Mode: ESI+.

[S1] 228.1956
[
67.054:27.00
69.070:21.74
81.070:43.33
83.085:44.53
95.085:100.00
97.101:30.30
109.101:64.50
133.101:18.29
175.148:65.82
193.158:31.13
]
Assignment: Ion formula C13H26NO2+; adduct and structure open. Likely class: Fatty Acyls. Eluted at 498 s.
Annotated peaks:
m/z 193.158 C13H21O+ loss of H2O + NH3
m/z 175.148 C13H19+ loss of 2 H2O + NH3
m/z 133.101 C10H13+ loss of C3H13NO2
m/z 109.101 C8H13+ loss of C5H13NO2
m/z 97.101 C7H13+ loss of C6H13NO2
m/z 95.085 C7H11+ loss of C6H15NO2
m/z 83.085 C6H11+ loss of C7H15NO2
m/z 81.070 C6H9+ loss of C7H17NO2
m/z 69.070 C5H9+ loss of C8H17NO2
m/z 67.054 C5H7+ loss of C8H19NO2

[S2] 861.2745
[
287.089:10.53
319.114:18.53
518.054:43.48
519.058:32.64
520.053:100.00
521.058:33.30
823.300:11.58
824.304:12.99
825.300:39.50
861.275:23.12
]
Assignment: No annotation. Eluted at 498 s.

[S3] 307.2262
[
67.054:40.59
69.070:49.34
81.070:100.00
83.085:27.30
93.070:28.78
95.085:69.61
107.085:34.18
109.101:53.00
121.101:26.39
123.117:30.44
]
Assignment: Ion formula C19H31O3+; adduct and structure open. Eluted at 499 s.
Annotated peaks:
m/z 109.101 C8H13+ loss of C11H18O3
m/z 107.085 C8H11+
m/z 95.085 C7H11+
m/z 93.070 C7H9+
m/z 83.085 C6H11+
m/z 81.070 C6H9+
m/z 69.070 C5H9+
m/z 67.054 C5H7+

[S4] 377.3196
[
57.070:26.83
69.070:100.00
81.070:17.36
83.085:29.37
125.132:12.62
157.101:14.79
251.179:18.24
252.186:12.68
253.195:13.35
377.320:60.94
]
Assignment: Ion formula C28H41+; adduct and structure open. Likely class: Steroids and steroid derivatives. Eluted at 499 s.
Annotated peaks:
m/z 377.320 C28H41+ (precursor)
m/z 253.195 C19H25+ loss of C9H16
m/z 252.186 C19H24+•
m/z 251.179 C19H23+ loss of C9H18
m/z 157.101 C12H13+
m/z 125.132 C9H17+
m/z 83.085 C6H11+
m/z 81.070 C6H9+
m/z 69.070 C5H9+
m/z 57.070 C4H9+

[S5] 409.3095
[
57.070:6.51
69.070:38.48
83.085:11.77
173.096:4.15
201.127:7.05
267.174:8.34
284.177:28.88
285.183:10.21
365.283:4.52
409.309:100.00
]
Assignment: Tentative composition C28H41O2+. Eluted at 500 s.
Annotated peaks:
m/z 409.309 C28H41O2+ (precursor)
m/z 365.283 C26H37O+ loss of C2H4O
m/z 284.177 C19H24O2+•
m/z 267.174 C19H23O+ loss of C9H18O
m/z 201.127 C14H17O+
m/z 173.096 C12H13O+
m/z 83.085 C6H11+
m/z 69.070 C5H9+
m/z 57.070 C4H9+

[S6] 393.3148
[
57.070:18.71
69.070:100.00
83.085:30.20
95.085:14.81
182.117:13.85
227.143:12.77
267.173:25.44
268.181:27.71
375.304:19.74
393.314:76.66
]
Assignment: Ion formula C28H41O+; adduct and structure open. Likely class: Steroids and steroid derivatives. Eluted at 500 s.
Annotated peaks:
m/z 393.314 C28H41O+ (precursor)
m/z 375.304 C28H39+ loss of H2O
m/z 268.181 C19H24O+•
m/z 267.173 C19H23O+ loss of C9H18
m/z 227.143 C16H19O+ loss of C12H22
m/z 95.085 C7H11+
m/z 83.085 C6H11+
m/z 69.070 C5H9+
m/z 57.070 C4H9+

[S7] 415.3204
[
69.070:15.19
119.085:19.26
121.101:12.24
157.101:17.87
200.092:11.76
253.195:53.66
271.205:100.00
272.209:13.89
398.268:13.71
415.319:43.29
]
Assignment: Formula C27H42O3, ion [M+H]+. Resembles diosgenin (CC1CCC2(OC1)OC1CC3C4CC=C5CC(O)CCC5(C)C4CCC3(C)C1C2C) but not peak for peak; possibly an isomer. Class: Prenol lipids. Eluted at 500 s.
Annotated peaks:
m/z 415.319 C27H43O3+ (precursor)
m/z 271.205 C19H27O+ loss of C8H16O2
m/z 253.195 C19H25+ loss of C8H18O3
m/z 157.101 C12H13+
m/z 119.085 C9H11+

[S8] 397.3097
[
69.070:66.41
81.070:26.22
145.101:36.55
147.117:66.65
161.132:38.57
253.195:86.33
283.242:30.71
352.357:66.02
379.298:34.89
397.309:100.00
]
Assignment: Ion formula C27H41O2+; adduct and structure open. Eluted at 501 s.
Annotated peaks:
m/z 397.309 C27H41O2+ (precursor)
m/z 379.298 C27H39O+ loss of H2O
m/z 283.242 C21H31+ loss of C6H10O2
m/z 253.195 C19H25+ loss of C8H16O2
m/z 161.132 C12H17+
m/z 147.117 C11H15+
m/z 145.101 C11H13+
m/z 81.070 C6H9+
m/z 69.070 C5H9+

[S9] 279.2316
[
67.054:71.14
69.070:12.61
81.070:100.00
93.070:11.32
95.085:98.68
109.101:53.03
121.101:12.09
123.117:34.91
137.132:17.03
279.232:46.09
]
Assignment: Ion formula C18H31O2+; adduct and structure open. Likely class: Fatty Acyls. Eluted at 501 s.
Annotated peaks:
m/z 279.232 C18H31O2+ (precursor)
m/z 137.132 C10H17+ loss of C8H14O2
m/z 109.101 C8H13+ loss of C10H18O2
m/z 95.085 C7H11+ loss of C11H20O2
m/z 93.070 C7H9+ loss of C11H22O2
m/z 81.070 C6H9+ loss of C12H22O2
m/z 69.070 C5H9+
m/z 67.054 C5H7+

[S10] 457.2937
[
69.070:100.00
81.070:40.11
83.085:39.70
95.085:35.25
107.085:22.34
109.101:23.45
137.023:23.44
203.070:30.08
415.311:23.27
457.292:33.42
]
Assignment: C28H41O5+; most likely C28H40O5 as [M+H]+. No structure assigned. Eluted at 502 s.
Annotated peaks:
m/z 457.292 C28H41O5+ (precursor)
m/z 203.070 C12H11O3+
m/z 137.023 C7H5O3+
m/z 109.101 C8H13+
m/z 107.085 C8H11+
m/z 95.085 C7H11+
m/z 83.085 C6H11+
m/z 81.070 C6H9+
m/z 69.070 C5H9+

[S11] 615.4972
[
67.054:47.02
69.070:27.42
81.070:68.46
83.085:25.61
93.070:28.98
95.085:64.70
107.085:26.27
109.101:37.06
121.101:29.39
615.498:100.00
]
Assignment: Ion formula C39H67O5+; adduct and structure open. Likely class: Glycerolipids. Eluted at 503 s.
Annotated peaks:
m/z 615.498 C39H67O5+ (precursor)
m/z 109.101 C8H13+
m/z 107.085 C8H11+
m/z 95.085 C7H11+
m/z 93.070 C7H9+
m/z 83.085 C6H11+
m/z 81.070 C6H9+
m/z 69.070 C5H9+
m/z 67.054 C5H7+

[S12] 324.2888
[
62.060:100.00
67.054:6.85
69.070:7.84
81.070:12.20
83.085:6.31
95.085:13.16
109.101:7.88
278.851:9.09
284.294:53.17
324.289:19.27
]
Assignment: [M+H]+ of NAE 18:2, C20H37NO2 (rule-based lipid annotation). Eluted at 504 s.
Annotated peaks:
m/z 324.289 C20H38NO2+ (precursor)
m/z 109.101 C8H13+
m/z 95.085 C7H11+
m/z 83.085 C6H11+
m/z 81.070 C6H9+
m/z 69.070 C5H9+
m/z 67.054 C5H7+
m/z 62.060 C2H8NO+

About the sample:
Sample origin: Alternaria
Mass spectrometer: Q Exactive
Preparation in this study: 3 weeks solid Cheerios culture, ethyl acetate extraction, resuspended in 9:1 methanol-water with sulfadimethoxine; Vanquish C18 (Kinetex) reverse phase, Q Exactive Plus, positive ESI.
Time: 3 weeks
Method: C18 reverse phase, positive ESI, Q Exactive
Material: fungal culture extract
Extract: ethyl acetate
Title: Chemical and Genetic Fungal Diversity
Keywords: LCMS, ALTERNARIA
Accession: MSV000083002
